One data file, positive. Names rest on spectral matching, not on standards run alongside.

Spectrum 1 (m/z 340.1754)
(144.102, 999) [C7H14NO2+] (340.176, 727) [precursor] (217.131, 437) (85.028, 417) [C4H5O2+] (59.073, 253) (151.075, 226) [C9H11O2+] (58.066, 154) [C3H8N+] (179.070, 140) [C10H11O3+] (60.081, 126) [C3H10N+] (123.044, 75) [C7H7O2+] (103.039, 45) [C4H7O3+] (158.058, 30) (145.106, 30) (281.101, 29) (218.134, 22) (249.121, 21)
ID: C17H26NO6+; most likely C17H25NO6 as [M+H]+. No structure assigned. RT = 2.9 min.
Chance of each structure for C17H25NO6 [M+H]+: COc1ccc(OC(C)C(=O)OC(CC(=O)[O-])C[N+](C)(C)C)cc1 (in silico): 13%; none of these: 87%

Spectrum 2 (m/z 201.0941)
(81.070, 999) [C6H9+] (95.086, 764) [C7H11+] (123.080, 314) [C8H11O+ (loss of C2H6OS)] (119.086, 146) [C9H11+ (loss of CH6O2S)] (76.040, 142) (99.080, 131) [C6H11O+] (137.096, 117) [C9H13O+ (loss of CH4OS)] (67.055, 94) [C5H7+] (97.101, 87) [C7H13+] (159.092, 78) (55.055, 77) [C4H7+] (79.054, 67) [C6H7+] (125.096, 57) [C8H13O+ (loss of C2H4OS)] (93.070, 55) [C7H9+] (132.969, 53) (109.101, 43) [C8H13+ (loss of C2H4O2S)] (141.091, 37) (91.054, 33) (105.070, 32) (82.073, 32) (116.071, 32) (55.018, 29) (96.089, 28) (83.086, 27) (165.091, 27) (178.975, 27) (150.980, 26) (85.029, 23)
ID: Ion formula C10H17O2S+; adduct and structure open. RT = 2.9 min

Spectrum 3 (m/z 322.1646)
(85.028, 999) [C4H5O2+] (164.071, 893) [C9H10NO2+] (182.081, 726) [C9H12NO3+] (129.127, 536) [C8H17O+] (111.117, 399) [C8H15+] (161.060, 393) [C10H9O2+] (322.165, 278) [precursor] (263.091, 259) [C14H15O5+ (loss of C3H9N)] (141.018, 255) [C6H5O4+] (69.070, 253) [C5H9+] (124.076, 239) [C7H10NO+] (130.050, 204) [C5H8NO3+] (114.066, 174) (81.070, 140) [C6H9+] (303.109, 140) (122.027, 93) (126.022, 86) (136.076, 85) [C8H10NO+] (123.117, 85) [C9H15+] (133.101, 80) [C10H13+] (304.115, 76) (94.032, 71) (179.070, 71) [C10H11O3+] (277.129, 67) (179.107, 64) [C11H15O2+] (151.112, 63) [C10H15O+] (57.070, 63) [C4H9+] (71.086, 62) [C5H11+]
ID: Ion formula C17H24NO5+; adduct and structure open. RT = 2.8 min

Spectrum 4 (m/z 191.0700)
(191.070, 999) [precursor] (163.075, 591) [C10H11O2+ (loss of CO)] (148.052, 183) [C9H8O2+•] (133.065, 90) [C9H9O+ (loss of C2H2O2)] (176.047, 73) [C10H8O3+•] (160.052, 56) (145.101, 54) (105.070, 53) [C8H9+ (loss of C3H2O3)] (132.057, 51) (131.085, 39) (119.049, 35) [C8H7O+ (loss of C3H4O2)] (103.054, 34) [C8H7+ (loss of C3H4O3)] (91.054, 29) (173.096, 26) (79.054, 24) [C6H7+] (164.079, 24) (133.028, 21) [C8H5O2+ (loss of C3H6O)] (120.057, 21) (163.111, 19) (107.049, 19) (135.080, 18) [C9H11O+ (loss of C2O2)] (161.059, 18) [C10H9O2+ (loss of CH2O)] (147.044, 18) [C9H7O2+ coumaroyl acylium] (117.070, 17) (133.101, 15) (95.049, 12)
ID: C11H12O4, seen as [M+H-H2O]+. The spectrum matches 3,4-Dimethoxycinnamic acid, COc1ccc(C=CC(=O)O)cc1OC (MSI level 2). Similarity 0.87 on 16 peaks. RT = 3.0 min

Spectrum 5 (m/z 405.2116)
(211.169, 999) [C13H23O2+] (193.159, 484) [C13H21O+] (99.080, 401) [C6H11O+] (155.107, 290) [C9H15O2+] (137.096, 239) [C9H13O+] (95.049, 214) [C6H7O+] (109.101, 201) [C8H13+] (229.141, 174) (95.085, 97) [C7H11+] (133.101, 81) [C10H13+] (212.173, 79) (135.117, 69) [C10H15+] (83.049, 65) [C5H7O+] (99.044, 49) [C5H7O2+] (121.101, 49) [C9H13+] (175.148, 48) [C13H19+] (193.123, 44) [C12H17O2+] (194.162, 38) (119.085, 38) (123.117, 35) (141.018, 34) (107.085, 31) (149.096, 29) (93.070, 29) (147.117, 29) (81.070, 28) (114.066, 28) (101.060, 25)
ID: Best ion formula, uncertain: C19H33O9+. This ion alone may not settle the call. RT = 2.9 min

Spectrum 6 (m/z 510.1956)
(281.117, 999) [C18H17O3+] (133.065, 328) [C9H9O+] (187.075, 177) [C12H11O2+] (107.049, 165) [C7H7O+] (205.086, 164) [C12H13O3+] (263.106, 126) [C18H15O2+] (282.120, 84) (299.127, 66) [C18H19O4+] (145.065, 53) [C10H9O+] (189.091, 50) [C12H13O2+] (85.028, 41) [C4H5O2+] (141.018, 38) (161.060, 38) (159.081, 34) (239.107, 28) (139.038, 25) (451.214, 25) (137.059, 21) (123.044, 20)
ID: C24H32NO11+; most likely C24H28O11 as [M+NH4]+. No structure assigned. RT = 2.8 min

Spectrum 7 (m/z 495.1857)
(123.044, 999) [C7H7O2+] (133.065, 517) [C9H9O+] (283.132, 429) [C18H19O3+] (107.049, 345) [C7H7O+] (149.060, 96) [C9H9O2+] (175.075, 93) [C11H11O2+] (173.096, 82) [C12H13O+] (163.075, 77) [C10H11O2+] (121.065, 71) [C8H9O+] (141.018, 52) [C6H5O4+] (159.080, 49) [C11H11O+] (145.065, 42) [C10H9O+] (301.143, 39) (85.028, 39) (147.080, 36) (265.122, 36) (437.235, 35) (161.096, 33) (284.136, 32) (447.348, 32) (157.064, 32) (137.060, 30) (135.080, 30) (189.091, 26) (495.182, 23) [precursor] (134.068, 22) (124.047, 20) (105.070, 20)
ID: C24H31O11+; most likely C24H30O11 as [M+H]+. No structure assigned. RT = 2.8 min

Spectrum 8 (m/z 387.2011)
(99.080, 999) [C6H11O+] (211.094, 300) (113.060, 278) [C6H9O2+] (135.117, 276) [C10H15+] (114.066, 258) (85.028, 232) [C4H5O2+] (193.159, 211) [C13H21O+] (175.148, 197) [C13H19+] (119.085, 180) [C9H11+] (133.101, 172) [C10H13+] (109.101, 153) [C8H13+] (95.085, 150) [C7H11+] (211.170, 148) [C13H23O2+] (259.130, 145) (107.086, 144) [C8H11+] (93.070, 143) [C7H9+] (211.130, 141) (137.096, 135) [C9H13O+] (323.128, 111) (155.107, 100) [C9H15O2+] (105.070, 100) [C8H9+] (81.070, 96) [C6H9+] (123.117, 94) [C9H15+] (141.018, 79) [C6H5O4+] (103.039, 75) [C4H7O3+] (147.081, 74) [C10H11O+] (147.117, 68) [C11H15+] (193.122, 67) [C12H17O2+]
ID: Ion formula C19H31O8+; adduct and structure open. RT = 2.8 min

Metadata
Source: Homo sapiens
Instrument: Q Exactive
Sample: method: C18 RP-UHPLC, positive mode, Q Exactive; material: urine
Dataset: IIN - Seed Urine Data
Tags: Urine, Diabetes, Human
